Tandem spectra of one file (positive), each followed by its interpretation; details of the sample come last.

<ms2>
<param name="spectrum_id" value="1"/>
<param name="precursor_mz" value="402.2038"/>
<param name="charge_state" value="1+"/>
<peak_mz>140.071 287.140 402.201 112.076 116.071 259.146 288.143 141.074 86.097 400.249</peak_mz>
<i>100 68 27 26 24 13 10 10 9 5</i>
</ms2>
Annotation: Main product ions: 287.140 C16H19N2O3+, 259.146 C15H19N2O2+, 140.071 C7H10NO2+, 116.071 C5H10NO2+, 112.076 C6H10NO+, 86.097 C5H12N+. Ion C21H28N3O5+, likely [M+H]+ of C21H27N3O5; structure open. Likely class: Polypeptides. It comes off at 200 s.
Candidates for C21H27N3O5 [M+H]+, with the chance of each: CC(=O)N1CCCC1C(=O)NC(Cc1ccccc1)C(=O)N1CCCC1C(=O)O (in silico) 0.23; other 0.77

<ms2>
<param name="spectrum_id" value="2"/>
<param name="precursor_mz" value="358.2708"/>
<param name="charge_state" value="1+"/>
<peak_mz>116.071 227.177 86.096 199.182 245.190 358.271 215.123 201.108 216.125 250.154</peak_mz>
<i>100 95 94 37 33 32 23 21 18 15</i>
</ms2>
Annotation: Ion C18H36N3O4+, likely [M+H]+ of C18H35N3O4; structure open. It comes off at 186 s.

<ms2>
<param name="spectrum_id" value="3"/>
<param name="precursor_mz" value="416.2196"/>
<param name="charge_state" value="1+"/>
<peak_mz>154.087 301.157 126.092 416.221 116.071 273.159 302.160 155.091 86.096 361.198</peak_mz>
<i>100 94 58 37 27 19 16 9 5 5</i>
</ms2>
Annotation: Ion C22H30N3O5+, likely [M+H]+ of C22H29N3O5; structure open. It comes off at 220 s.

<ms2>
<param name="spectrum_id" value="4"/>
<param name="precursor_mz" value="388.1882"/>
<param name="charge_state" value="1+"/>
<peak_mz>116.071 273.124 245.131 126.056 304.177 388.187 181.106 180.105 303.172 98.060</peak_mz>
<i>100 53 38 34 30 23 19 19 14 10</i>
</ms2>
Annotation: Fragment formulas: 273.124 C15H17N2O3+, 126.056 C6H8NO2+, 116.071 C5H10NO2+. Ion C20H26N3O5+, likely [M+H]+ of C20H25N3O5; structure open. Likely class: Carboxylic acids and derivatives. It comes off at 192 s.
Candidates for C20H25N3O5 [M+H]+, with the chance of each: O=CN1CCCC1C(=O)NC(Cc1ccccc1)C(=O)N1CCCC1C(=O)O (in silico) 0.20; other 0.80

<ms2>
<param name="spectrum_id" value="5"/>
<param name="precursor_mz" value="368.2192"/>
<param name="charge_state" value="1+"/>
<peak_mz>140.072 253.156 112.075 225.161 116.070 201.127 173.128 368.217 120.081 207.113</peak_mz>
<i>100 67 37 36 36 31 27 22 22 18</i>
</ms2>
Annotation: Ion C18H30N3O5+, likely [M+H]+ of C18H29N3O5; structure open. Likely class: Polypeptides. It comes off at 174 s.
Candidates for C18H29N3O5 [M+H]+, with the chance of each: CCC(C)C(NC(=O)C1CCCN1C(C)=O)C(=O)N1CCCC1C(=O)O (in silico) 0.09; CC(=O)N1CCCC1C(=O)NC(CC(C)C)C(=O)N1CCCC1C(=O)O (in silico) 0.08; other 0.83

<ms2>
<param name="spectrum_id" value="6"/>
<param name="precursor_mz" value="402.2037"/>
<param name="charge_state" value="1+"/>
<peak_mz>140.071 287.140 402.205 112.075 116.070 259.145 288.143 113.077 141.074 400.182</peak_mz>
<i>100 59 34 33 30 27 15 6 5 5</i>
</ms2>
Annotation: Ion C21H28N3O5+, likely [M+H]+ of C21H27N3O5; structure open. Likely class: Polypeptides. It comes off at 198 s.
Candidates for C21H27N3O5 [M+H]+, with the chance of each: CC(=O)N1CCCC1C(=O)NC(Cc1ccccc1)C(=O)N1CCCC1C(=O)O (in silico) 0.23; other 0.77

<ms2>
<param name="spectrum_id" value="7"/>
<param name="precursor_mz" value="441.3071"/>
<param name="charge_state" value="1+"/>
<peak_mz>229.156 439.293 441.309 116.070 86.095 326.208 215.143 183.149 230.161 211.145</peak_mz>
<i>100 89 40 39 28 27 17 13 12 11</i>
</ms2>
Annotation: Ion C22H41N4O5+, likely [M+H]+ of C22H40N4O5; structure open. It comes off at 180 s.

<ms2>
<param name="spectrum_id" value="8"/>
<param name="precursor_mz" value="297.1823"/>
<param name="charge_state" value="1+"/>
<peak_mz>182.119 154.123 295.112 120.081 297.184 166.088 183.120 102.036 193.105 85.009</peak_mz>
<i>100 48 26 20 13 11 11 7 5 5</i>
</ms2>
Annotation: Fragments: 182.119 C10H16NO2+, 166.088 C9H12NO2+, 154.123 C9H16NO+, 120.081 C8H10N+, 102.036 C7H4N+. Ion C15H25N2O4+, likely [M+H]+ of C15H24N2O4; structure open. It comes off at 181 s.

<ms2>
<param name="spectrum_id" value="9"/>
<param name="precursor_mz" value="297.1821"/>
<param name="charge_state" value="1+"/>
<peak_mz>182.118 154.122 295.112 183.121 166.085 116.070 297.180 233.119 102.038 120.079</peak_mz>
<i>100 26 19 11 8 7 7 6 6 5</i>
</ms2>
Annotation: Ion C15H25N2O4+, likely [M+H]+ of C15H24N2O4; structure open. It comes off at 179 s.

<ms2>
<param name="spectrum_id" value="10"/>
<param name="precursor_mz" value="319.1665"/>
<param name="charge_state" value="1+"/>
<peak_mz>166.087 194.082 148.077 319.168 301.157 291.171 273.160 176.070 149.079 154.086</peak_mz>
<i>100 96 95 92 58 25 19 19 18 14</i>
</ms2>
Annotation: Ion C17H23N2O4+, likely [M+H]+ of C17H22N2O4; structure open. It comes off at 212 s.

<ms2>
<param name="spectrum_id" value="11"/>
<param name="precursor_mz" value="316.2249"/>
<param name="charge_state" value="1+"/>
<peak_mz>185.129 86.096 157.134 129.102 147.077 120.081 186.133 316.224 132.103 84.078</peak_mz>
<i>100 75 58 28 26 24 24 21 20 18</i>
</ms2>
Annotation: Ion C15H30N3O4+, likely [M+H]+ of C15H29N3O4; structure open. It comes off at 160 s.

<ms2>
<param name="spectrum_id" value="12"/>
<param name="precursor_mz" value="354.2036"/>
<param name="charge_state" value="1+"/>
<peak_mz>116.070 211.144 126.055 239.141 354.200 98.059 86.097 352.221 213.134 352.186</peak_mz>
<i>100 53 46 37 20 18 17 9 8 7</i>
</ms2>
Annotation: Ion C17H28N3O5+, likely [M+H]+ of C17H27N3O5; structure open. Likely class: Carboxylic acids and derivatives. It comes off at 167 s.
Candidates for C17H27N3O5 [M+H]+, with the chance of each: CCC(C)C(NC(=O)C1CCCN1C=O)C(=O)N1CCCC1C(=O)O (in silico) 0.12; CC(C)CC(NC(=O)C1CCCN1C=O)C(=O)N1CCCC1C(=O)O (in silico) 0.06; other 0.82

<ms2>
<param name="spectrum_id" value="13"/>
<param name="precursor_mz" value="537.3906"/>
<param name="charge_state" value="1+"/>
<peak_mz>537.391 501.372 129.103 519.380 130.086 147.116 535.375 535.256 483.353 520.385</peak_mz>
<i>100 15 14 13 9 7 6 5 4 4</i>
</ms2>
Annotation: Ion C30H53N2O6+, likely [M+H]+ of C30H52N2O6; structure open. Likely class: Steroids and steroid derivatives. It comes off at 226 s.

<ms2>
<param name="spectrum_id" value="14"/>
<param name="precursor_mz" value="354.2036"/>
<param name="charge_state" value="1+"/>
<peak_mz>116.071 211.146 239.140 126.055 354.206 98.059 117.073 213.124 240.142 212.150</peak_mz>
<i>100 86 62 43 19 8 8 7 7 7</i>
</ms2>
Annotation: Peaks explained: 239.140 C12H19N2O3+, 211.146 C11H19N2O2+, 116.071 C5H10NO2+. Ion C17H28N3O5+, likely [M+H]+ of C17H27N3O5; structure open. Likely class: Carboxylic acids and derivatives. It comes off at 170 s.
Candidates for C17H27N3O5 [M+H]+, with the chance of each: CCC(C)C(NC(=O)C1CCCN1C=O)C(=O)N1CCCC1C(=O)O (in silico) 0.12; CC(C)CC(NC(=O)C1CCCN1C=O)C(=O)N1CCCC1C(=O)O (in silico) 0.06; other 0.82

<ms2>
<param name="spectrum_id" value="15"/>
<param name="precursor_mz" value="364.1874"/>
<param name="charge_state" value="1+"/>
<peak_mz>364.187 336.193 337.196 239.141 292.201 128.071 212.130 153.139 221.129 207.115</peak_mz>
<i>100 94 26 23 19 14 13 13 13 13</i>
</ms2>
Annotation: Composition C18H26N3O5+; not identified further. It comes off at 208 s.

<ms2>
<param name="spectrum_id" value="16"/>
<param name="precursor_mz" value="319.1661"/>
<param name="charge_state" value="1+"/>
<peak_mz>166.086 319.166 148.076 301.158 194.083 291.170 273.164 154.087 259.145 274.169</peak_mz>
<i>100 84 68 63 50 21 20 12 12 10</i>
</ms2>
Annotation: Ion C17H23N2O4+, likely [M+H]+ of C17H22N2O4; structure open. It comes off at 215 s.

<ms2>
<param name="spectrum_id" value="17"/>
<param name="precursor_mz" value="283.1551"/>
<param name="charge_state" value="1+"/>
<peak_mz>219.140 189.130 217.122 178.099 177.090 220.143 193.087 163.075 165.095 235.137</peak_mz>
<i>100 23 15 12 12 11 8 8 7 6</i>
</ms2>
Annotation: Main product ions: 219.140 C14H19O2+, 189.130 C13H17O+. Ion C15H23O5+, likely [M+H]+ of C15H22O5; structure open. It comes off at 194 s.

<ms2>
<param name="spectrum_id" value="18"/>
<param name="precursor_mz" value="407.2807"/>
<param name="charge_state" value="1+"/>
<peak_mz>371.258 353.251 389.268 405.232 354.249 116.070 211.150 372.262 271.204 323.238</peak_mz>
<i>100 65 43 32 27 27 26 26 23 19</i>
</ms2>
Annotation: Composition C24H39O5+; not identified further. Likely class: Steroids and steroid derivatives. It comes off at 221 s.

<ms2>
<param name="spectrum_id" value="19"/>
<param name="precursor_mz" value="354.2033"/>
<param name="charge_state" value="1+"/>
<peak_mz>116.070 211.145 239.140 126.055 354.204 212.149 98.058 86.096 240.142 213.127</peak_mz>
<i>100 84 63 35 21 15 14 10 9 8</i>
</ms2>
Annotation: Ion C17H28N3O5+, likely [M+H]+ of C17H27N3O5; structure open. It comes off at 169 s.
Candidates for C17H27N3O5 [M+H]+, with the chance of each: CCC(C)C(NC(=O)C1CCCN1C=O)C(=O)N1CCCC1C(=O)O (in silico) 0.12; CC(C)CC(NC(=O)C1CCCN1C=O)C(=O)N1CCCC1C(=O)O (in silico) 0.06; other 0.82

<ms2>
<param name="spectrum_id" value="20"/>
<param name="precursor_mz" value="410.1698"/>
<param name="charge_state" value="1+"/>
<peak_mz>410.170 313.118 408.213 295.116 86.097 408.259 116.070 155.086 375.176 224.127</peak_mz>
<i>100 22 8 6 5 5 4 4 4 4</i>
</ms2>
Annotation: Ion C20H25N3NaO5+, likely [M+Na]+ of C20H25N3O5; structure open. Likely class: Carboxylic acids and derivatives. This ion alone may not settle the call. It comes off at 190 s.

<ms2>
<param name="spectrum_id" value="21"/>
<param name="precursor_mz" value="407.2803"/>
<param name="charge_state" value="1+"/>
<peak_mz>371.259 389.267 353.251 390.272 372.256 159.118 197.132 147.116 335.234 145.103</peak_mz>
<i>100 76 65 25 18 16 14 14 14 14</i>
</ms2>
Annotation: Composition C24H39O5+; not identified further. Likely class: Steroids and steroid derivatives. It comes off at 226 s.

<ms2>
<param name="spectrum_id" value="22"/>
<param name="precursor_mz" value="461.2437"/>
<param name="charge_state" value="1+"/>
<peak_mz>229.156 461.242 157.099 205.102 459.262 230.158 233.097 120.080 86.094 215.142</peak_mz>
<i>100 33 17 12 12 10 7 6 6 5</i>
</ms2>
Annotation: Fragment formulas: 229.156 C11H21N2O3+, 120.080 C8H10N+. Ion C20H37N4O6S+, likely [M+H]+ of C20H36N4O6S; structure open. Likely class: Carboxylic acids and derivatives. It comes off at 180 s.
Candidates for C20H36N4O6S [M+H]+, with the chance of each: CCC(C)C(NC(=O)C1CCCN1C(=O)C(CCSC)NC(=O)C(N)C(C)O)C(=O)O (in silico) 0.13; CSCCC(NC(=O)C(N)C(C)O)C(=O)N1CCCC1C(=O)NC(CC(C)C)C(=O)O (in silico) 0.06; other 0.81

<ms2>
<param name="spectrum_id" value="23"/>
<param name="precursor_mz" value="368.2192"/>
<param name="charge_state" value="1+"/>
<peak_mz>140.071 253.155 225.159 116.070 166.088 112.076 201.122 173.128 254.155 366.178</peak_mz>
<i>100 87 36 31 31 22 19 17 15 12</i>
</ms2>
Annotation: Ion C18H30N3O5+, likely [M+H]+ of C18H29N3O5; structure open. Likely class: Polypeptides. It comes off at 176 s.
Candidates for C18H29N3O5 [M+H]+, with the chance of each: CCC(C)C(NC(=O)C1CCCN1C(C)=O)C(=O)N1CCCC1C(=O)O (in silico) 0.09; CC(=O)N1CCCC1C(=O)NC(CC(C)C)C(=O)N1CCCC1C(=O)O (in silico) 0.08; other 0.83

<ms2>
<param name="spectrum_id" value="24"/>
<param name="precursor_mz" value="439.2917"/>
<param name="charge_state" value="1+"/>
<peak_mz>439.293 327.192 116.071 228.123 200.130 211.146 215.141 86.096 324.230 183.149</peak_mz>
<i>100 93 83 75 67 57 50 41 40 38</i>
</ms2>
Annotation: Ion C22H39N4O5+, likely [M+H]+ of C22H38N4O5; structure open. Likely class: Polypeptides. It comes off at 199 s.

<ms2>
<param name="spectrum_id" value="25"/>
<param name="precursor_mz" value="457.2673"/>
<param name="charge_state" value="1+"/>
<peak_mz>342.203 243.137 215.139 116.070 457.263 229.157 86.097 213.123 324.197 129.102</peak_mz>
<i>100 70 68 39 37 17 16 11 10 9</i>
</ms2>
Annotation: Ion C21H37N4O7+, likely [M+H]+ of C21H36N4O7; structure open. Likely class: Carboxylic acids and derivatives. It comes off at 185 s.
Candidates for C21H36N4O7 [M+H]+, with the chance of each: CC(C)CC(NC(=O)C(N)CCC(=O)O)C(=O)NC(C(=O)N1CCCC1C(=O)O)C(C)C (in silico) 0.07; CCC(C)C(NC(=O)C(N)CCC(=O)O)C(=O)NC(C(=O)N1CCCC1C(=O)O)C(C)C (in silico) 0.06; other 0.87

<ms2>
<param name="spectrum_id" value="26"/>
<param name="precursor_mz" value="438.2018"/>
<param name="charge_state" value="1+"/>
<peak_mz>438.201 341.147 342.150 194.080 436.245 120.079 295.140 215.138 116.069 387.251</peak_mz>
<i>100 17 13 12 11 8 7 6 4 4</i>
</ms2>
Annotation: Ion C22H29N3NaO5+, likely [M+Na]+ of C22H29N3O5; structure open. This ion alone may not settle the call. It comes off at 221 s.

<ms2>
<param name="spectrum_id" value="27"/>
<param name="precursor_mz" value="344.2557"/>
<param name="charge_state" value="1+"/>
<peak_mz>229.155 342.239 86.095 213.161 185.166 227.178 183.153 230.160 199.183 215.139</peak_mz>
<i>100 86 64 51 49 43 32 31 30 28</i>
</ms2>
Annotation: Fragments: 229.155 C11H21N2O3+, 213.161 C11H21N2O2+, 185.166 C10H21N2O+, 86.095 C5H12N+. Ion C17H34N3O4+, likely [M+H]+ of C17H33N3O4; structure open. It comes off at 159 s.

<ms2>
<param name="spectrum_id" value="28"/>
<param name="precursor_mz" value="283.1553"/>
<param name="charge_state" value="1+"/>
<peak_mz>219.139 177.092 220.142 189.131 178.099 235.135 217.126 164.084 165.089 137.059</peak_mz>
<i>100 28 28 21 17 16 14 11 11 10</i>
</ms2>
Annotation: Main product ions: 219.139 C14H19O2+, 177.092 C11H13O2+. Ion C15H23O5+, likely [M+H]+ of C15H22O5; structure open. It comes off at 193 s.

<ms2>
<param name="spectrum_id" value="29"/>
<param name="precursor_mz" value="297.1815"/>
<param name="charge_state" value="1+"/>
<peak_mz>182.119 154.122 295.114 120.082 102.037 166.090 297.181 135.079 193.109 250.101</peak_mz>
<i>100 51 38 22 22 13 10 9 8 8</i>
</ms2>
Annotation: Fragments: 182.119 C10H16NO2+, 154.122 C9H16NO+, 120.082 C8H10N+. Ion C15H25N2O4+, likely [M+H]+ of C15H24N2O4; structure open. It comes off at 182 s.

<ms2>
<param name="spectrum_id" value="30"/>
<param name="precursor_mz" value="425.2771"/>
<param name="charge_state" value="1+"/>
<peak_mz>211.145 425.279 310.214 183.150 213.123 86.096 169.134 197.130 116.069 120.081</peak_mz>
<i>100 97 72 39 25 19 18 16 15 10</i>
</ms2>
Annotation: Ion C21H37N4O5+, likely [M+H]+ of C21H36N4O5; structure open. It comes off at 173 s.
Candidates for C21H36N4O5 [M+H]+, with the chance of each: CC(C)CC(N)C(=O)N1CCCC1C(=O)NC(C(=O)N1CCCC1C(=O)O)C(C)C (in silico) 0.07; CCC(C)C(N)C(=O)N1CCCC1C(=O)NC(C(=O)N1CCCC1C(=O)O)C(C)C (in silico) 0.05; other 0.88

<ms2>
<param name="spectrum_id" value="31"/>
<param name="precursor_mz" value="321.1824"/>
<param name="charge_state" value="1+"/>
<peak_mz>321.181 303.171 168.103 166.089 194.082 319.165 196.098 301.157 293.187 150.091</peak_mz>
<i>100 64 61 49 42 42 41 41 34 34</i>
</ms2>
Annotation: Assigned ions: 303.171 C17H23N2O3+, 293.187 C16H25N2O3+, 196.098 C10H14NO3+, 194.082 C10H12NO3+, 168.103 C9H14NO2+, 150.091 C9H12NO+. Ion C17H25N2O4+, likely [M+H]+ of C17H24N2O4; structure open. It comes off at 226 s.

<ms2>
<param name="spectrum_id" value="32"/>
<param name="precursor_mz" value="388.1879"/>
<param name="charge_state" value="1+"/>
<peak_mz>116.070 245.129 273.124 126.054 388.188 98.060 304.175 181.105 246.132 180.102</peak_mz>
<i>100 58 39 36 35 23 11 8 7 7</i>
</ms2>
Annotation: Ion C20H26N3O5+, likely [M+H]+ of C20H25N3O5; structure open. Likely class: Carboxylic acids and derivatives. It comes off at 190 s.
Candidates for C20H25N3O5 [M+H]+, with the chance of each: O=CN1CCCC1C(=O)NC(Cc1ccccc1)C(=O)N1CCCC1C(=O)O (in silico) 0.20; other 0.80

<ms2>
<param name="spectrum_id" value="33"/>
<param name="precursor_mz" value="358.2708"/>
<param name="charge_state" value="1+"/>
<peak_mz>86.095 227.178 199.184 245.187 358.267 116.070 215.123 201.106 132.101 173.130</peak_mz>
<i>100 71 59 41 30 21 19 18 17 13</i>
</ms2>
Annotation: Main product ions: 227.178 C17H23+, 86.095 C5H12N+. Composition C18H36N3O4+; not identified further. It comes off at 184 s.
Candidates for C18H35N3O4 [M+H]+, with the chance of each: Leu-leu-leu, CC(C)CC(N)C(=O)NC(CC(C)C)C(=O)NC(CC(C)C)C(=O)O 0.15; Ile-Ile-Ile, CCC(C)C(N)C(=O)NC(C(=O)NC(C(=O)O)C(C)CC)C(C)CC 0.09; Leu-Ile-Ile, CCC(C)C(NC(=O)C(NC(=O)C(N)CC(C)C)C(C)CC)C(=O)O 0.06; Ile-Leu-Leu, CCC(C)C(N)C(=O)NC(CC(C)C)C(=O)NC(CC(C)C)C(=O)O 0.05; Ile-Ile-Leu, CCC(C)C(N)C(=O)NC(C(=O)NC(CC(C)C)C(=O)O)C(C)CC 0.04; other 0.61

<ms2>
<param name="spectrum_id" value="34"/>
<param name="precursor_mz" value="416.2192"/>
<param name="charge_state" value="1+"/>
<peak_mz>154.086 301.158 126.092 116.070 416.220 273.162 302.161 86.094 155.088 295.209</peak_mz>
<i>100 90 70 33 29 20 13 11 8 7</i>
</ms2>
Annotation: Ion C22H30N3O5+, likely [M+H]+ of C22H29N3O5; structure open. It comes off at 218 s.

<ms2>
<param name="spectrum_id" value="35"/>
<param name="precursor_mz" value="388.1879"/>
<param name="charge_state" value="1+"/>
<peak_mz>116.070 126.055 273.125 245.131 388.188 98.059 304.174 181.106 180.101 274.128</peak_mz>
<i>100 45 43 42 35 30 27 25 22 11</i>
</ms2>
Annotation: Ion C20H26N3O5+, likely [M+H]+ of C20H25N3O5; structure open. Likely class: Carboxylic acids and derivatives. It comes off at 189 s.
Candidates for C20H25N3O5 [M+H]+, with the chance of each: O=CN1CCCC1C(=O)NC(Cc1ccccc1)C(=O)N1CCCC1C(=O)O (in silico) 0.20; other 0.80

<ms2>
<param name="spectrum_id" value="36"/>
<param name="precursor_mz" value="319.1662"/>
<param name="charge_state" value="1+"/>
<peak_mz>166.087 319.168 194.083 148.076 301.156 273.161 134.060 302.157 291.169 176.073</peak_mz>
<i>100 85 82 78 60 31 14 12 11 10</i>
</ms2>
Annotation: Ion C17H23N2O4+, likely [M+H]+ of C17H22N2O4; structure open. It comes off at 214 s.

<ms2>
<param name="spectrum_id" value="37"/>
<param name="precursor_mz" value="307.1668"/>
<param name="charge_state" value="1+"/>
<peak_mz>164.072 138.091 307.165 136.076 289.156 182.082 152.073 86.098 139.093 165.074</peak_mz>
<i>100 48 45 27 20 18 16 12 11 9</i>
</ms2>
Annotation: Peaks explained: 164.072 C9H10NO2+, 138.091 C8H12NO+, 136.076 C8H10NO+. Composition C16H23N2O4+; not identified further. It comes off at 174 s.

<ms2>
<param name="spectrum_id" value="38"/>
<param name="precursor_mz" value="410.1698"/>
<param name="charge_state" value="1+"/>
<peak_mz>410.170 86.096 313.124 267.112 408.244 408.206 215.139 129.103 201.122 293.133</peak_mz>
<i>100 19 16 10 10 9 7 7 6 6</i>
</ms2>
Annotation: Ion C20H25N3NaO5+, likely [M+Na]+ of C20H25N3O5; structure open. This ion alone may not settle the call. It comes off at 189 s.

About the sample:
Organism: Mus musculus
Mass spectrometer: maXis
Preparation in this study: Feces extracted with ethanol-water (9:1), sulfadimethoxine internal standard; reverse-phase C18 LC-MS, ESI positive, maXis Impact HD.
Run details: material: feces; antibiotics: none; extract: ethanol-water (9:1); genotype: Cd8a knockout; health: NASH, HCC, CD8KO; time: 11 months; method: reverse phase C18, ESI positive, maXis Impact HD; strain: C57Bl/6; treatment: high-fat diet
Title: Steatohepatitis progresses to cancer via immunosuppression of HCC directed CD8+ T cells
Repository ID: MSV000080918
